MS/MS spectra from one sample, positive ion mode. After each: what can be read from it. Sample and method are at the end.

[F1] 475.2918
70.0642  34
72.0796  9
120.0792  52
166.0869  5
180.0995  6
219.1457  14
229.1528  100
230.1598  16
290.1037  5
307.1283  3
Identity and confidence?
C25H39N4O5+; most likely C25H38N4O5 as [M+H]+. No structure assigned. Confidence 0.95. It comes off at 3.7 min.
Peak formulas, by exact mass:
- 229.1528 C11H21N2O3+
- 219.1457 C13H19N2O+
- 180.0995 C10H14NO2+
- 120.0792 C8H10N+
- 72.0796 C4H10N+
- 70.0642 C4H8N+
Ranked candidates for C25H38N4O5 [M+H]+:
- CCC(C)C(NC(=O)C1CCCN1C(=O)C(Cc1ccccc1)NC(=O)C(N)C(C)C)C(=O)O (in silico) (0.12)
- CC(C)CC(NC(=O)C1CCCN1C(=O)C(Cc1ccccc1)NC(=O)C(N)C(C)C)C(=O)O (in silico) (0.05)
- not listed (0.83)

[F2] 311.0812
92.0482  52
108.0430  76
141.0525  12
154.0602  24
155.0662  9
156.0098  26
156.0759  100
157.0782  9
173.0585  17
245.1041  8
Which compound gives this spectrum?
Putatively Sulfadimethoxine (C12H14N4O4S, [M+H]+): COc1cc(NS(=O)(=O)c2ccc(N)cc2)nc(OC)n1 Alternative with the same formula: Sulfadoxine (COc1ncnc(NS(=O)(=O)c2ccc(N)cc2)c1OC). It comes off at 3.9 min.
Peak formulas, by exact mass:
- 156.0759 C6H10N3O2+
- 156.0098 C6H6NO2S+
- 154.0602 C6H8N3O2+
- 141.0525 C7H9O3+
- 108.0430 C6H6NO+
- 92.0482 C6H6N+

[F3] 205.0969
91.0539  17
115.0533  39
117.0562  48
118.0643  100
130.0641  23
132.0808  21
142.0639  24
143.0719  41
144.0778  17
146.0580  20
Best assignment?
Level 2: Tryptophan | C11H12N2O2 | [M+H]+ | NC(Cc1c[nH]c2ccccc12)C(=O)O. It comes off at 0.9 min.
Peak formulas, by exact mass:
- 146.0580 C9H8NO+ loss of C2H5NO
- 143.0719 C10H9N+•
- 142.0639 C10H8N+ loss of CH5NO2
- 132.0808 C9H10N+ (piece *Cc1c[nH]c2ccccc12)
- 130.0641 C9H8N+ indolylmethyl (quinolinium)
- 118.0643 C8H8N+ (piece *c1c[nH]c2ccccc12)
- 117.0562 C8H7N+•
- 115.0533 C9H7+ loss of C2H6N2O2
- 91.0539 C7H7+

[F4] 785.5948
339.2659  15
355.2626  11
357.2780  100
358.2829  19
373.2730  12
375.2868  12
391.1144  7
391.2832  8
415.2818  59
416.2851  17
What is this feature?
The ion is C48H81O8+. Confidence 1.00. It comes off at 5.6 min.
Peak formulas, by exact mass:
- 415.2818 C26H39O4+
- 391.2832 C24H39O4+
- 375.2868 C24H39O3+
- 373.2730 C24H37O3+
- 357.2780 C24H37O2+
- 355.2626 C24H35O2+
- 339.2659 C24H35O+
Ranked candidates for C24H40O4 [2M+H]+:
- Deoxycholic acid, CC(CCC(=O)O)C1CCC2C3CCC4CC(O)CCC4(C)C3CC(O)C12C (0.30)
- ChenoDeoxyCholic acid, CC(CCC(=O)O)C1CCC2C3C(O)CC4CC(O)CCC4(C)C3CCC12C (0.12)
- Hyodeoxycholic acid, CC(CCC(=O)O)C1CCC2C3CC(O)C4CC(O)CCC4(C)C3CCC12C (0.11)
- CC(CCC(=O)O)C1CCC2C3CCC4CC(O)CCC4(C)C3C(O)CC12C (0.08)
- 1beta,3alpha-Dihydroxy-5beta-cholan-24-oic Acid, CC(CCC(=O)O)C1CCC2C3CCC4CC(O)CC(O)C4(C)C3CCC12C (0.07)
- not listed (0.32)

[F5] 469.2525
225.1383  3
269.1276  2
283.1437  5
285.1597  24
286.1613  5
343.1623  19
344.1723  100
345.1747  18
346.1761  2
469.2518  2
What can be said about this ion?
No confident match or formula. It comes off at 3.8 min.

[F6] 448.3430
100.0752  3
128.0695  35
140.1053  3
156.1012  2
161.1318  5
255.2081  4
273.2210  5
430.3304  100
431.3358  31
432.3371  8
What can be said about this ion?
The ion is C27H46NO4+. Confidence 1.00. It comes off at 4.2 min.
Peak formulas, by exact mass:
- 430.3304 C27H44NO3+ loss of H2O
- 273.2210 C19H29O+
- 161.1318 C12H17+
- 128.0695 C6H10NO2+

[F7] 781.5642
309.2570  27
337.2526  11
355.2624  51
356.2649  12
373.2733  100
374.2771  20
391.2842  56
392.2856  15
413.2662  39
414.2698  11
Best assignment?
The ion is C48H77O8+. Confidence 0.93. It comes off at 5.7 min.
Peak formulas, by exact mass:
- 413.2662 C26H37O4+
- 373.2733 C24H37O3+
- 355.2624 C24H35O2+
- 309.2570 C23H33+

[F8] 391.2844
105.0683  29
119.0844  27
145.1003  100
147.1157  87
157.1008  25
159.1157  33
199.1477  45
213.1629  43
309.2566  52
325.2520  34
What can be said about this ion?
Formula C24H38O4, ion [M+H]+. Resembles 12-Ketolithocholic acid (CC(CCC(=O)O)C1CCC2C3CCC4CC(O)CCC4(C)C3CC(=O)C12C) but not peak for peak; possibly an isomer. It comes off at 5.7 min.
Peak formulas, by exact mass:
- 309.2566 C23H33+ loss of CH6O4
- 213.1629 C16H21+
- 199.1477 C15H19+
- 159.1157 C12H15+
- 157.1008 C12H13+
- 147.1157 C11H15+
- 145.1003 C11H13+
- 119.0844 C9H11+
- 105.0683 C8H9+

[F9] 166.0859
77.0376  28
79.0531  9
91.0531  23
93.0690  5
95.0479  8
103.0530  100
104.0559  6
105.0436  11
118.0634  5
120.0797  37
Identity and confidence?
Putatively Phenylalanine (C9H11NO2, [M+H]+): NC(Cc1ccccc1)C(=O)O. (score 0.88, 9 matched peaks). It comes off at 0.5 min.
Peak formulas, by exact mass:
- 120.0797 C8H10N+ phenylalanine immonium
- 118.0634 C8H8N+ loss of CH4O2
- 103.0530 C8H7+ loss of CH5NO2
- 93.0690 C7H9+ (piece *Cc1ccccc1)
- 91.0531 C7H7+ benzyl/tropylium
- 79.0531 C6H7+ (piece *c1ccccc1)
- 77.0376 C6H5+ phenyl

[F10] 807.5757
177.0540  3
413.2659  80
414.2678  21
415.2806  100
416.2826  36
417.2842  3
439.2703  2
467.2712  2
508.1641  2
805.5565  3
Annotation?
The ion is C48H80NaO8+. Confidence 1.00. It comes off at 5.6 min.
Peak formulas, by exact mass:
- 413.2659 C26H37O4+

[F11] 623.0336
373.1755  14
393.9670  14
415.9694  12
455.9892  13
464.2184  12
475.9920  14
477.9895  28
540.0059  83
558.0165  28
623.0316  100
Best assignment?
Unknown. It comes off at 4.2 min.

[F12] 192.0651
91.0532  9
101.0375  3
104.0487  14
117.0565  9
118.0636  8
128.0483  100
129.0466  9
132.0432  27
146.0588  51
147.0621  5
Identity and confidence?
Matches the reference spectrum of (2-oxo-2,3-dihydro-1H-indol-3-yl)acetic acid. Formula C10H9NO3, ion [M+H]+, structure C(C(=O)O)C1C(=O)Nc2ccccc21. The spectrum does not separate it from 2-oxo-1,2,3,4-tetrahydroquinoline-4-carboxylic acid (O=C1CC(C(=O)O)c2ccccc2N1). It comes off at 2.6 min.
Peak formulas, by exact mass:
- 146.0588 C9H8NO+ loss of CH2O2
- 132.0432 C8H6NO+ loss of C2H4O2
- 128.0483 C9H6N+ loss of CH2O2 + H2O
- 118.0636 C8H8N+ loss of C2H2O3
- 104.0487 C7H6N+ loss of C3H4O3
- 101.0375 C8H5+ loss of C2H5NO3
- 91.0532 C7H7+

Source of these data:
Source: Homo sapiens
Mass spectrometer: maXis
Preparation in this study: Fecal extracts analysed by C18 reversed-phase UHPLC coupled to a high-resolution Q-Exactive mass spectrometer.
This injection: material: feces; clinical group: ulcerative colitis
Title: IBD Severity Part 2 Human Samples
Keywords: Human, IBD, Fecal, Serum
